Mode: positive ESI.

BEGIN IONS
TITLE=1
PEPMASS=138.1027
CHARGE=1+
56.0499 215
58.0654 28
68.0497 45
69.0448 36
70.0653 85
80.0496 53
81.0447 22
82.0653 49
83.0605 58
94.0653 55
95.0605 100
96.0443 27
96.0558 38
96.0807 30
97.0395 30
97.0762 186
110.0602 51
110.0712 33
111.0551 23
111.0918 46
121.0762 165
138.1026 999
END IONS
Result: Composition C7H12N3+; not identified further. RT 4.5 min.
Peaks: 56.0499 C3H6N+ | 58.0654 C3H8N+ | 68.0497 C4H6N+ | 69.0448 C3H5N2+ | 70.0653 C4H8N+ | 80.0496 C5H6N+ | 81.0447 C4H5N2+ | 82.0653 C5H8N+ | 83.0605 C4H7N2+ | 94.0653 C6H8N+ | 95.0605 C5H7N2+ | 96.0558 C4H6N3+ | 96.0807 C6H10N+ | 97.0762 C5H9N2+ | 110.0712 C5H8N3+ | 111.0918 C6H11N2+ | 121.0762 C7H9N2+ | 138.1026 precursor

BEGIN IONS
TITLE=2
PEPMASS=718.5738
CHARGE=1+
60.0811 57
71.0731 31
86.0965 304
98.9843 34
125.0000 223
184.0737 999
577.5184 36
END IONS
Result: Lipid: PC O-32:1 (C40H80NO7P, [M+H]+). Sum composition; the individual chains are not resolved. RT 4.5 min.
Peaks: 60.0811 C3H10N+ | 86.0965 C5H12N+ | 125.0000 C2H6O4P+ | 184.0737 C5H15NO4P+

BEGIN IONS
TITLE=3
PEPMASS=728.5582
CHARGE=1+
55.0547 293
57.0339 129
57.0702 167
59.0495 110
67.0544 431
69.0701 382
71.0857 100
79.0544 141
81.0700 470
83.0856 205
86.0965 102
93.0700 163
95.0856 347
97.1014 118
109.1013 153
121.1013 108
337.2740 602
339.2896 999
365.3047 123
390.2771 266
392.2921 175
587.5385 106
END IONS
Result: Composition C41H79NO7P+; not identified further. RT 4.5 min.
Peaks: 55.0547 C4H7+ | 57.0339 C3H5O+ | 57.0702 C4H9+ | 59.0495 C3H7O+ | 67.0544 C5H7+ | 69.0701 C5H9+ | 71.0857 C5H11+ | 79.0544 C6H7+ | 81.0700 C6H9+ | 83.0856 C6H11+ | 86.0965 C5H12N+ | 93.0700 C7H9+ | 95.0856 C7H11+ | 97.1014 C7H13+ | 109.1013 C8H13+ | 121.1013 C9H13+ | 337.2740 C21H37O3+ | 339.2896 C21H39O3+ | 365.3047 C23H41O3+ | 390.2771 C20H41NO4P+ | 392.2921 C20H43NO4P+ | 587.5385 C39H71O3+

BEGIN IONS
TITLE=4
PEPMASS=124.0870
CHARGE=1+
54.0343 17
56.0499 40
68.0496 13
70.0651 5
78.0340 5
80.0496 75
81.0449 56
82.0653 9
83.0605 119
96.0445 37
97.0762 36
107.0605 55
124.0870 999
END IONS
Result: Composition C6H10N3+; not identified further. RT 4.5 min.
Peaks: 54.0343 C3H4N+ | 56.0499 C3H6N+ | 68.0496 C4H6N+ | 70.0651 C4H8N+ | 78.0340 C5H4N+ | 80.0496 C5H6N+ | 81.0449 C4H5N2+ | 82.0653 C5H8N+ | 83.0605 C4H7N2+ | 97.0762 C5H9N2+ | 107.0605 C6H7N2+ | 124.0870 precursor

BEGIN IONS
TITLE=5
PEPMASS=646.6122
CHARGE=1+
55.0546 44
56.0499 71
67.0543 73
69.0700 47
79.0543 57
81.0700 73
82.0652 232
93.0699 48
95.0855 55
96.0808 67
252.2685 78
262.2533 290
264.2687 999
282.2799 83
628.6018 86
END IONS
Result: Fragments are those of a ceramide. Mass fits Cer 18:1;O2/24:2, C42H79NO3, as [M+H]+. Double-bond positions are not determined. RT 4.5 min.
Peaks: 55.0546 C4H7+ | 56.0499 C3H6N+ | 67.0543 C5H7+ | 69.0700 C5H9+ | 79.0543 C6H7+ | 81.0700 C6H9+ | 82.0652 C5H8N+ | 93.0699 C7H9+ | 95.0855 C7H11+ | 96.0808 C6H10N+ | 252.2685 C17H34N+ | 262.2533 C18H32N+ | 264.2687 C18H34N+ | 282.2799 C18H36NO+ | 628.6018 C42H78NO2+

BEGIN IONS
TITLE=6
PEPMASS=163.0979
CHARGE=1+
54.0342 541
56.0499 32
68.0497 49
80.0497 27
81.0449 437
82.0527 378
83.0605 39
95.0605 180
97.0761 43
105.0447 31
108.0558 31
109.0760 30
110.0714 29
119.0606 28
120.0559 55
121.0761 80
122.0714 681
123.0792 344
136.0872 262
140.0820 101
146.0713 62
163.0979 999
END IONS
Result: Composition C8H11N4+; not identified further. RT 4.5 min.
Peaks: 54.0342 C3H4N+ | 56.0499 C3H6N+ | 68.0497 C4H6N+ | 81.0449 C4H5N2+ | 83.0605 C4H7N2+ | 95.0605 C5H7N2+ | 97.0761 C5H9N2+ | 105.0447 C6H5N2+ | 108.0558 C5H6N3+ | 109.0760 C6H9N2+ | 110.0714 C5H8N3+ | 119.0606 C7H7N2+ | 120.0559 C6H6N3+ | 121.0761 C7H9N2+ | 122.0714 C6H8N3+ | 123.0792 C6H9N3+• | 136.0872 C7H10N3+ | 146.0713 C8H8N3+ | 163.0979 precursor

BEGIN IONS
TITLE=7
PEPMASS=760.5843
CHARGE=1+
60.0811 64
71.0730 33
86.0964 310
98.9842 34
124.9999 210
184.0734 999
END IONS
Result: PC 34:1, C42H82NO8P, [M+H]+; phosphatidylcholine by its class-specific fragments. RT 4.5 min.
Peaks: 60.0811 C3H10N+ | 86.0964 C5H12N+ | 124.9999 C2H6O4P+ | 184.0734 C5H15NO4P+

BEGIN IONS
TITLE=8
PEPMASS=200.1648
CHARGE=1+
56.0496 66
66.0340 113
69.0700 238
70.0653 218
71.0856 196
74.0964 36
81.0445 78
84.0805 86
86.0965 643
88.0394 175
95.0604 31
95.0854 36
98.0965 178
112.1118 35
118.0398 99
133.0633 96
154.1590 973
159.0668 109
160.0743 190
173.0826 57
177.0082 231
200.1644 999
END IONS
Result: Composition C11H22NO2+; not identified further. RT 4.5 min.
Peaks: 56.0496 C3H6N+ | 66.0340 C4H4N+ | 69.0700 C5H9+ | 70.0653 C4H8N+ | 71.0856 C5H11+ | 84.0805 C5H10N+ | 86.0965 C5H12N+ | 88.0394 C3H6NO2+ | 98.0965 C6H12N+ | 154.1590 C10H20N+ | 200.1644 precursor

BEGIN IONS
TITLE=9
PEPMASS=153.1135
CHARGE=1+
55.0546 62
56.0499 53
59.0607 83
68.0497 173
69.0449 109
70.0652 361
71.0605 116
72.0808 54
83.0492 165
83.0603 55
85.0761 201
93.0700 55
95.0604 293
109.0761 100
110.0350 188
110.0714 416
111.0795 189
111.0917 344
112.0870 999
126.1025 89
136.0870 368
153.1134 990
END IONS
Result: Composition C7H13N4+; not identified further. RT 4.6 min.
Peaks: 55.0546 C4H7+ | 56.0499 C3H6N+ | 59.0607 C2H7N2+ | 68.0497 C4H6N+ | 69.0449 C3H5N2+ | 70.0652 C4H8N+ | 71.0605 C3H7N2+ | 72.0808 C4H10N+ | 83.0603 C4H7N2+ | 85.0761 C4H9N2+ | 95.0604 C5H7N2+ | 109.0761 C6H9N2+ | 110.0714 C5H8N3+ | 111.0917 C6H11N2+ | 112.0870 C5H10N3+ | 126.1025 C6H12N3+ | 136.0870 C7H10N3+ | 153.1134 precursor

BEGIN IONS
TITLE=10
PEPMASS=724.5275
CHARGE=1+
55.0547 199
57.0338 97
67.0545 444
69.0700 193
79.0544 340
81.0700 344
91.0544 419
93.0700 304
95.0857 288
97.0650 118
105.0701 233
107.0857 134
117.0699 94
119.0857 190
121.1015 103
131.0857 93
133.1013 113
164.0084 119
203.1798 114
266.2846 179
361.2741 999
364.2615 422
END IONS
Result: Composition C41H75NO7P+; not identified further. RT 4.6 min.
Peaks: 55.0547 C4H7+ | 57.0338 C3H5O+ | 67.0545 C5H7+ | 69.0700 C5H9+ | 79.0544 C6H7+ | 81.0700 C6H9+ | 91.0544 C7H7+ | 93.0700 C7H9+ | 95.0857 C7H11+ | 97.0650 C6H9O+ | 105.0701 C8H9+ | 107.0857 C8H11+ | 117.0699 C9H9+ | 119.0857 C9H11+ | 121.1015 C9H13+ | 131.0857 C10H11+ | 133.1013 C10H13+ | 203.1798 C15H23+ | 266.2846 C18H36N+ | 361.2741 C23H37O3+ | 364.2615 C18H39NO4P+

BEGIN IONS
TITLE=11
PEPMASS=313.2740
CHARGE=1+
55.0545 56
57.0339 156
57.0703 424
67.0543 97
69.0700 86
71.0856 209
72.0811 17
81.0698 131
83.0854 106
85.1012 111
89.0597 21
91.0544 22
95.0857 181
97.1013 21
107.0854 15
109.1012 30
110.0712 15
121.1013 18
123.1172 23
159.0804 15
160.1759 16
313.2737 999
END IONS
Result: Composition C19H37O3+; not identified further. RT 4.6 min.
Peaks: 55.0545 C4H7+ | 57.0339 C3H5O+ | 57.0703 C4H9+ | 67.0543 C5H7+ | 69.0700 C5H9+ | 71.0856 C5H11+ | 81.0698 C6H9+ | 83.0854 C6H11+ | 85.1012 C6H13+ | 91.0544 C7H7+ | 95.0857 C7H11+ | 97.1013 C7H13+ | 109.1012 C8H13+ | 121.1013 C9H13+ | 123.1172 C9H15+ | 313.2737 precursor

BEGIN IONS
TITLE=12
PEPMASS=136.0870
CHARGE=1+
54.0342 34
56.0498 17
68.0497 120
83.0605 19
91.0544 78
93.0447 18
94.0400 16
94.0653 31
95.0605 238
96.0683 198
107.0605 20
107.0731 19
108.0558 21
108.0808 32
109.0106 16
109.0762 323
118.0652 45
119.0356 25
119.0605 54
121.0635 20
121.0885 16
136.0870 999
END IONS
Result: Composition C7H10N3+; not identified further. RT 4.6 min.
Peaks: 54.0342 C3H4N+ | 56.0498 C3H6N+ | 68.0497 C4H6N+ | 83.0605 C4H7N2+ | 93.0447 C5H5N2+ | 94.0400 C4H4N3+ | 94.0653 C6H8N+ | 95.0605 C5H7N2+ | 107.0605 C6H7N2+ | 108.0558 C5H6N3+ | 109.0762 C6H9N2+ | 119.0605 C7H7N2+ | 136.0870 precursor

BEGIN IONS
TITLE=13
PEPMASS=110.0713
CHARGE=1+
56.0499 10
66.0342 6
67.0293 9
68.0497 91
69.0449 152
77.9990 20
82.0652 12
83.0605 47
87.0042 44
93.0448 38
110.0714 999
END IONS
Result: Composition C5H8N3+; not identified further. RT 4.6 min.
Peaks: 56.0499 C3H6N+ | 67.0293 C3H3N2+ | 68.0497 C4H6N+ | 69.0449 C3H5N2+ | 83.0605 C4H7N2+ | 93.0448 C5H5N2+ | 110.0714 precursor

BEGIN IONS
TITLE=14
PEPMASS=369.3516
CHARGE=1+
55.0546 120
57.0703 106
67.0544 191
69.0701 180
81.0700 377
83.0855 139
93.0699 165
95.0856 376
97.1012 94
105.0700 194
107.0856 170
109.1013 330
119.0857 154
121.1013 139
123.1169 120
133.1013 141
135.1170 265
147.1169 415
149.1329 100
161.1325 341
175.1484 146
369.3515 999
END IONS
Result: Composition C27H45+; not identified further. RT 4.6 min.
Peaks: 55.0546 C4H7+ | 57.0703 C4H9+ | 67.0544 C5H7+ | 69.0701 C5H9+ | 81.0700 C6H9+ | 83.0855 C6H11+ | 93.0699 C7H9+ | 95.0856 C7H11+ | 97.1012 C7H13+ | 105.0700 C8H9+ | 107.0856 C8H11+ | 109.1013 C8H13+ | 119.0857 C9H11+ | 121.1013 C9H13+ | 123.1169 C9H15+ | 133.1013 C10H13+ | 135.1170 C10H15+ | 147.1169 C11H15+ | 149.1329 C11H17+ | 161.1325 C12H17+ | 175.1484 C13H19+ | 369.3515 precursor

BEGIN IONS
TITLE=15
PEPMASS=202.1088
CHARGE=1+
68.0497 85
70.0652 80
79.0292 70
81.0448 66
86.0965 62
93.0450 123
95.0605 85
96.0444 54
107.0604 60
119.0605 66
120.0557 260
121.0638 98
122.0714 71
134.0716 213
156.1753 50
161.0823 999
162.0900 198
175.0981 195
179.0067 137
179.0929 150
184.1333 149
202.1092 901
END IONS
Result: Composition C10H12N5+; not identified further. RT 4.6 min.
Peaks: 68.0497 C4H6N+ | 70.0652 C4H8N+ | 79.0292 C4H3N2+ | 81.0448 C4H5N2+ | 93.0450 C5H5N2+ | 95.0605 C5H7N2+ | 107.0604 C6H7N2+ | 119.0605 C7H7N2+ | 120.0557 C6H6N3+ | 122.0714 C6H8N3+ | 134.0716 C7H8N3+ | 161.0823 C8H9N4+ | 162.0900 C8H10N4+• | 175.0981 C9H11N4+ | 202.1092 precursor

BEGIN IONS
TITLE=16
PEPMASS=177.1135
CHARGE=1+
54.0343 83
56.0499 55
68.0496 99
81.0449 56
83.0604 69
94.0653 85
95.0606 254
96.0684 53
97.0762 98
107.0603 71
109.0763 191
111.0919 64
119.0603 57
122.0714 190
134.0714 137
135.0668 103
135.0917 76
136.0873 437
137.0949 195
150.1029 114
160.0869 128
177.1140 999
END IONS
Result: Composition C9H13N4+; not identified further. RT 4.6 min.
Peaks: 54.0343 C3H4N+ | 56.0499 C3H6N+ | 68.0496 C4H6N+ | 81.0449 C4H5N2+ | 83.0604 C4H7N2+ | 94.0653 C6H8N+ | 95.0606 C5H7N2+ | 97.0762 C5H9N2+ | 107.0603 C6H7N2+ | 109.0763 C6H9N2+ | 111.0919 C6H11N2+ | 119.0603 C7H7N2+ | 122.0714 C6H8N3+ | 134.0714 C7H8N3+ | 135.0668 C6H7N4+ | 135.0917 C8H11N2+ | 136.0873 C7H10N3+ | 137.0949 C7H11N3+• | 150.1029 C8H12N3+ | 160.0869 C9H10N3+ | 177.1140 precursor

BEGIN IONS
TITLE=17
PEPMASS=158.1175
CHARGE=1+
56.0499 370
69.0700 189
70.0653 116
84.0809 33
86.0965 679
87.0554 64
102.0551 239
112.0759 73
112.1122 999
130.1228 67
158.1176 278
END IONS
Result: Ion C8H16NO2+, likely [M+H]+ of C8H15NO2; structure open. RT 4.6 min.
Peaks: 56.0499 C3H6N+ | 69.0700 C5H9+ | 70.0653 C4H8N+ | 86.0965 C5H12N+ | 102.0551 C4H8NO2+ | 112.0759 C6H10NO+ | 112.1122 C7H14N+ | 130.1228 C7H16NO+ | 158.1176 precursor
Structure candidates for C8H15NO2 [M+H]+, most likely first: 2-(ethenylamino)-4-methylpentanoic acid, C=CNC(CC(C)C)C(=O)O (0.13) | 2-methyl-4-(2-methylpropyl)-1,3-oxazolidin-5-one, CC(C)CC1NC(C)OC1=O (0.04) | not listed (0.83)

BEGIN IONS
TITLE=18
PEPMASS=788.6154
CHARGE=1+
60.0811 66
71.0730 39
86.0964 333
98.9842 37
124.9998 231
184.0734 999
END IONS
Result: Fragments are those of a phosphatidylcholine. Mass fits PC 36:1, C44H86NO8P, as [M+H]+. Only the total of carbons and double bonds is known. RT 4.6 min.
Peaks: 60.0811 C3H10N+ | 86.0964 C5H12N+ | 124.9998 C2H6O4P+ | 184.0734 C5H15NO4P+

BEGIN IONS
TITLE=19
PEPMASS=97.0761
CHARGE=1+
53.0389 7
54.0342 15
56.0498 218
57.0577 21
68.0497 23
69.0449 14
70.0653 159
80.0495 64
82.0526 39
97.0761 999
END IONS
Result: Composition C5H9N2+; not identified further. RT 4.6 min.
Peaks: 54.0342 C3H4N+ | 56.0498 C3H6N+ | 68.0497 C4H6N+ | 69.0449 C3H5N2+ | 70.0653 C4H8N+ | 80.0495 C5H6N+ | 97.0761 precursor

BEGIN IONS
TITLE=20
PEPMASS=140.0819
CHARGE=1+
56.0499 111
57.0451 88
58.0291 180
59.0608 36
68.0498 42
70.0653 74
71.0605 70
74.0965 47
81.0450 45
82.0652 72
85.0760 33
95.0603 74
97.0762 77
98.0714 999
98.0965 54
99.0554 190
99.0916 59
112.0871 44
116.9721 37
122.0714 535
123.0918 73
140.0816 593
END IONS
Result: Ion C6H10N3O+, likely [M+H]+ of C6H9N3O; structure open. RT 4.6 min.
Peaks: 56.0499 C3H6N+ | 57.0451 C2H5N2+ | 58.0291 C2H4NO+ | 68.0498 C4H6N+ | 70.0653 C4H8N+ | 71.0605 C3H7N2+ | 81.0450 C4H5N2+ | 82.0652 C5H8N+ | 95.0603 C5H7N2+ | 97.0762 C5H9N2+ | 98.0714 C4H8N3+ | 99.0554 C4H7N2O+ | 112.0871 C5H10N3+ | 122.0714 C6H8N3+ | 140.0816 precursor

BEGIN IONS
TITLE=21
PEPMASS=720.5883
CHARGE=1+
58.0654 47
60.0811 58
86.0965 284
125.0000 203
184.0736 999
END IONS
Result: ether phosphatidylcholine; PC O-32:0; C40H82NO7P; [M+H]+. RT 4.7 min.
Peaks: 58.0654 C3H8N+ | 60.0811 C3H10N+ | 86.0965 C5H12N+ | 125.0000 C2H6O4P+ | 184.0736 C5H15NO4P+

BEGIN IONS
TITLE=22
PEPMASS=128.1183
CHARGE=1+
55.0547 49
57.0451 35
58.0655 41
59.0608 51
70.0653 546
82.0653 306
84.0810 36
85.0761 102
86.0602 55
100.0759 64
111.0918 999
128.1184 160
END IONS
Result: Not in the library, but it fragments like 2-(Piperazin-1-yl)ethanamine (NCCN1CCNCC1) offset by -2.0157 = -H2. Ion C6H14N3+, neutral C6H13N3. The formula is firmer than the structure. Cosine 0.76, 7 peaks. RT 4.7 min.
Peaks: 58.0655 C3H8N+ | 70.0653 C4H8N+ | 82.0653 C5H8N+ | 84.0810 C5H10N+ | 85.0761 C4H9N2+ | 111.0918 C6H11N2+ | 128.1184 precursor

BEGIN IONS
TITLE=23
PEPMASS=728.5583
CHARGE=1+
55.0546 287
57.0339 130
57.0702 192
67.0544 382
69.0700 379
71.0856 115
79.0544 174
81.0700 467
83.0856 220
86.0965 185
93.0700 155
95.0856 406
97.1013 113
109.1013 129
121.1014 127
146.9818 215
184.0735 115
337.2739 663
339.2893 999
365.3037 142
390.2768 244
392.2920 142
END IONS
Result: Composition C41H79NO7P+; not identified further. RT 4.7 min.
Peaks: 55.0546 C4H7+ | 57.0339 C3H5O+ | 57.0702 C4H9+ | 67.0544 C5H7+ | 69.0700 C5H9+ | 71.0856 C5H11+ | 79.0544 C6H7+ | 81.0700 C6H9+ | 83.0856 C6H11+ | 86.0965 C5H12N+ | 93.0700 C7H9+ | 95.0856 C7H11+ | 97.1013 C7H13+ | 109.1013 C8H13+ | 121.1014 C9H13+ | 184.0735 C5H15NO4P+ | 337.2739 C21H37O3+ | 339.2893 C21H39O3+ | 390.2768 C20H41NO4P+ | 392.2920 C20H43NO4P+

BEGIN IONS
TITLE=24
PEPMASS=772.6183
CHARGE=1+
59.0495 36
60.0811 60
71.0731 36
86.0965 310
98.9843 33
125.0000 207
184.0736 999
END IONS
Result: Level 3: PC O-36:2 | C44H86NO7P | [M+H]+. RT 4.7 min.
Peaks: 60.0811 C3H10N+ | 86.0965 C5H12N+ | 125.0000 C2H6O4P+ | 184.0736 C5H15NO4P+

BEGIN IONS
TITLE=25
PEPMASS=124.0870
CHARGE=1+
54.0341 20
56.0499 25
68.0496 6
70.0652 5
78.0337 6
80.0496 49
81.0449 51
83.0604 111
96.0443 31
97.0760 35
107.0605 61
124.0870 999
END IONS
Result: Composition C6H10N3+; not identified further. RT 4.7 min.
Peaks: 54.0341 C3H4N+ | 56.0499 C3H6N+ | 68.0496 C4H6N+ | 70.0652 C4H8N+ | 78.0337 C5H4N+ | 80.0496 C5H6N+ | 81.0449 C4H5N2+ | 83.0604 C4H7N2+ | 97.0760 C5H9N2+ | 107.0605 C6H7N2+ | 124.0870 precursor

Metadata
Organism or sample type: Mus musculus
MS platform: Q Exactive
Study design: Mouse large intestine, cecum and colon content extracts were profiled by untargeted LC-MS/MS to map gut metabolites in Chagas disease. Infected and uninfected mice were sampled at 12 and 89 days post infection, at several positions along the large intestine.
Sample metadata: method: reverse phase C8, positive ESI, Q Exactive Plus, ddMS2; health: healthy; material: large intestine tissue; time: 12 days post infection; treatment: uninfected control; setting: 7.5 cm from anus
Study: Mice GIMap Large-Intestine Positive
Accession: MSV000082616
